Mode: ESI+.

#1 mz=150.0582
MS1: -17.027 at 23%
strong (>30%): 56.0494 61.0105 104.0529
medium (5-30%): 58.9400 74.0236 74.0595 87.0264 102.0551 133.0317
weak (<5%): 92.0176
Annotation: [M+H]+, C5H11NO2S, C(CSC)C(N)C(=O)O, Methionine [level 2]. tR 170 s. Energy setting: 50.
Fragment ions: 56.0494 C3H6N+; 61.0105 C2H5S+; 74.0236 C2H4NO2+; 74.0595 C3H8NO+; 87.0264 C4H7S+; 102.0551 C4H8NO2+; 104.0529 C4H10NS+; 133.0317 C5H9O2S+

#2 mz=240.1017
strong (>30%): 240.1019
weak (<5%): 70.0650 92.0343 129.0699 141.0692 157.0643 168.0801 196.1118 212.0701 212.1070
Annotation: Composition C15H14NO2+; not identified further. (p = 0.99). tR 168 s. Energy setting: 50.
Fragment ions: 70.0650 C4H8N+; 129.0699 C10H9+; 141.0692 C11H9+; 157.0643 C11H9O+; 168.0801 C12H10N+; 196.1118 C14H14N+; 212.0701 C13H10NO2+; 212.1070 C14H14NO+; 240.1019 C15H14NO2+ (precursor)

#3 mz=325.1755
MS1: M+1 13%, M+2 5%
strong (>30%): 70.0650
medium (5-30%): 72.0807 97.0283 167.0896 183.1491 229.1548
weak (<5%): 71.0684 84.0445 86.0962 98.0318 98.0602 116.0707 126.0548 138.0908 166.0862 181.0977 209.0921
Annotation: Best ion formula, uncertain: C16H25N2O5+. (p = 0.51). tR 168 s. Energy setting: 50.
Fragment ions: 70.0650 C4H8N+; 72.0807 C4H10N+; 97.0283 C5H5O2+; 166.0862 C9H12NO2+; 183.1491 C10H19N2O+; 229.1548 C11H21N2O3+

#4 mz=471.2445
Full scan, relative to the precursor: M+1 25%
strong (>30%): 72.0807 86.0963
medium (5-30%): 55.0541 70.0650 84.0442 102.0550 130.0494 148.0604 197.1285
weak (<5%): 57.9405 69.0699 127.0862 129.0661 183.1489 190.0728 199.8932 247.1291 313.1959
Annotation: Composition C21H35N4O8+; not identified further. (p = 0.90). tR 170 s. Energy setting: 50.
Fragment ions: 55.0541 C4H7+; 70.0650 C4H8N+; 72.0807 C4H10N+; 84.0442 C4H6NO+; 86.0963 C5H12N+; 102.0550 C4H8NO2+; 130.0494 C5H8NO3+; 148.0604 C5H10NO4+; 197.1285 C10H17N2O2+; 247.1291 C10H19N2O5+

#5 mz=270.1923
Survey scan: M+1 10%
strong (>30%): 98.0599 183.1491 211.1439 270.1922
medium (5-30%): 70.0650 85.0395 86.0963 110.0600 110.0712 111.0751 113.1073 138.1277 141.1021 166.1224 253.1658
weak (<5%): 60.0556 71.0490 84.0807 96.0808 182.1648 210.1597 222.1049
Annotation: Likely formula C12H23N5O2 ([M+H]+, ion C12H24N5O2+). (p = 0.98). tR 170 s. Energy setting: 50.
Candidates for C12H23N5O2 [M+H]+, with the chance of each: cyclo(L-Leu-Arg), CC(C)CC1NC(=O)C(CCCNC(=N)N)NC1=O, p=44%; CCC(C)C1NC(=O)C(CCCNC(=N)N)NC1=O (in silico), p=7%; something else, p=49%
Fragment ions: 70.0650 C4H8N+; 84.0807 C5H10N+; 85.0395 C3H5N2O+; 86.0963 C5H12N+; 98.0599 C5H8NO+; 110.0600 C6H8NO+; 110.0712 C5H8N3+; 113.1073 C6H13N2+; 138.1277 C9H16N+; 141.1021 C7H13N2O+; 166.1224 C10H16NO+; 183.1491 C10H19N2O+; 211.1439 C11H19N2O2+; 253.1658 C12H21N4O2+; 270.1922 C12H24N5O2+ (precursor)

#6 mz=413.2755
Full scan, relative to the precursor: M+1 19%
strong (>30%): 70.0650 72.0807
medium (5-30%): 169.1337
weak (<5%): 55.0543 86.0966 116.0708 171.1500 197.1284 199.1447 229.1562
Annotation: Likely formula C20H36N4O5 ([M+H]+, ion C20H37N4O5+). Class: Polypeptides. (p = 1.00). tR 168 s. Energy setting: 50.
Candidates for C20H36N4O5 [M+H]+, with the chance of each: CC(C)C(NC(=O)C(NC(=O)C(NC(=O)C1CCCN1)C(C)C)C(C)C)C(=O)O (in silico), p=20%; something else, p=80%
Fragment ions: 70.0650 C4H8N+; 72.0807 C4H10N+; 169.1337 C9H17N2O+

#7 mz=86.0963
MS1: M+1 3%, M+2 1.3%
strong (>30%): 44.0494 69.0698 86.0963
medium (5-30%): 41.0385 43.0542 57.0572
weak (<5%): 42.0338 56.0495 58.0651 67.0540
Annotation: Composition C5H12N+; not identified further. May be an in-source fragment. (p = 1.00). tR 169 s. Energy setting: 50.
Fragment ions: 41.0385 C3H5+; 42.0338 C2H4N+; 43.0542 C3H7+; 44.0494 C2H6N+; 58.0651 C3H8N+; 69.0698 C5H9+; 86.0963 C5H12N+ (precursor)

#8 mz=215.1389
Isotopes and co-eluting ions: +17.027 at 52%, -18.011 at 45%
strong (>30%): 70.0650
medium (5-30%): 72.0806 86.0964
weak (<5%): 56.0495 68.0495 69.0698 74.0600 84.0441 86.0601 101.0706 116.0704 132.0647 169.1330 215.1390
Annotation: [M+H]+ of C10H18N2O3. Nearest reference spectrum H-Pro-Val-OH, CC(C)C(NC(=O)C1CCCN1)C(=O)O; the fit is partial, so an isomer is as likely. tR 169 s. Energy setting: 50.
Fragment ions: 69.0698 C5H9+; 70.0650 C4H8N+; 72.0806 C4H10N+; 74.0600 C3H8NO+; 84.0441 C4H6NO+; 86.0964 C5H12N+; 116.0704 C5H10NO2+; 169.1330 C9H17N2O+; 215.1390 C10H19N2O3+ (precursor)

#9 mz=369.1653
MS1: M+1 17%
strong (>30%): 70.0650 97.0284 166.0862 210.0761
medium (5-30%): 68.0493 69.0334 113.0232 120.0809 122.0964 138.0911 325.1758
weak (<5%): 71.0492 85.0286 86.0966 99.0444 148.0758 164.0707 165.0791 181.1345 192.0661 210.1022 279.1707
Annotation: Likely formula C17H24N2O7 ([M+H]+, ion C17H25N2O7+). (p = 0.94). tR 169 s. Energy setting: 50.
Fragment ions: 68.0493 C4H6N+; 69.0334 C4H5O+; 70.0650 C4H8N+; 85.0286 C4H5O2+; 86.0966 C5H12N+; 97.0284 C5H5O2+; 113.0232 C5H5O3+; 120.0809 C8H10N+; 122.0964 C8H12N+; 138.0911 C8H12NO+; 148.0758 C9H10NO+; 164.0707 C9H10NO2+; 166.0862 C9H12NO2+; 210.0761 C10H12NO4+; 279.1707 C15H23N2O3+; 325.1758 C16H25N2O5+

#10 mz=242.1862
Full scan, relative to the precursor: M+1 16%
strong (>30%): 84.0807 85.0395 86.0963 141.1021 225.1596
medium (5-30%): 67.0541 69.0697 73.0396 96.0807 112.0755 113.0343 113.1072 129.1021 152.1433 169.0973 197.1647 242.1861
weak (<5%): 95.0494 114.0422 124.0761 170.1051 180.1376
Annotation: Likely formula C12H23N3O2 ([M+H]+, ion C12H24N3O2+). (p = 0.74). tR 170 s. Energy setting: 50.
Candidates for C12H23N3O2 [M+H]+, with the chance of each: 3-(4-aminobutyl)-6-(2-methylpropyl)piperazine-2,5-dione, CC(C)CC1NC(=O)C(CCCCN)NC1=O, p=34%; 3-(4-aminobutyl)-6-[(2S)-butan-2-yl]piperazine-2,5-dione, CCC(C)C1NC(=O)C(CCCCN)NC1=O (in silico), p=12%; something else, p=54%
Fragment ions: 67.0541 C5H7+; 69.0697 C5H9+; 73.0396 C2H5N2O+; 84.0807 C5H10N+; 85.0395 C3H5N2O+; 86.0963 C5H12N+; 96.0807 C6H10N+; 112.0755 C6H10NO+; 113.0343 C4H5N2O2+; 113.1072 C6H13N2+; 129.1021 C6H13N2O+; 141.1021 C7H13N2O+; 152.1433 C10H18N+; 169.0973 C8H13N2O2+; 197.1647 C11H21N2O+; 225.1596 C12H21N2O2+; 242.1861 C12H24N3O2+ (precursor)

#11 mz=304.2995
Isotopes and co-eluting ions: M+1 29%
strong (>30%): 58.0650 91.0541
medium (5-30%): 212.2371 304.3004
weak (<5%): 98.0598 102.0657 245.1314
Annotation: Benzododecinium, CCCCCCCCCCCC[N+](C)(C)Cc1ccccc1 or a close isomer (C21H38N, [M]+). (p = 0.97). tR 168 s. Energy setting: 50.
Candidates for C21H38N [M]+, with the chance of each: Benzododecinium, CCCCCCCCCCCC[N+](C)(C)Cc1ccccc1, p=97%; something else, p=3%
Fragment ions: 58.0650 C3H8N+; 91.0541 C7H7+; 212.2371 C14H30N+; 304.3004 C21H38N+ (precursor)

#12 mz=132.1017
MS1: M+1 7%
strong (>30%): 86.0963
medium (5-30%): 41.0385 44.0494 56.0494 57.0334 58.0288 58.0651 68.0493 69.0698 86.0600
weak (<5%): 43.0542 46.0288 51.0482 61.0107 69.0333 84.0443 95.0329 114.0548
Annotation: Composition C6H14NO2+; not identified further. (p = 1.00). tR 169 s. Energy setting: 50.
Fragment ions: 41.0385 C3H5+; 44.0494 C2H6N+; 56.0494 C3H6N+; 57.0334 C3H5O+; 58.0288 C2H4NO+; 58.0651 C3H8N+; 68.0493 C4H6N+; 69.0698 C5H9+; 84.0443 C4H6NO+; 86.0600 C4H8NO+; 86.0963 C5H12N+

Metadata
Organism or sample type: Escherichia coli
Acquired on: Thermo Orbitrap Exploris 240
Time: 2 h
Material: culture supernatant
Dose: 4x MIC
Strain: clinical isolate
Dataset: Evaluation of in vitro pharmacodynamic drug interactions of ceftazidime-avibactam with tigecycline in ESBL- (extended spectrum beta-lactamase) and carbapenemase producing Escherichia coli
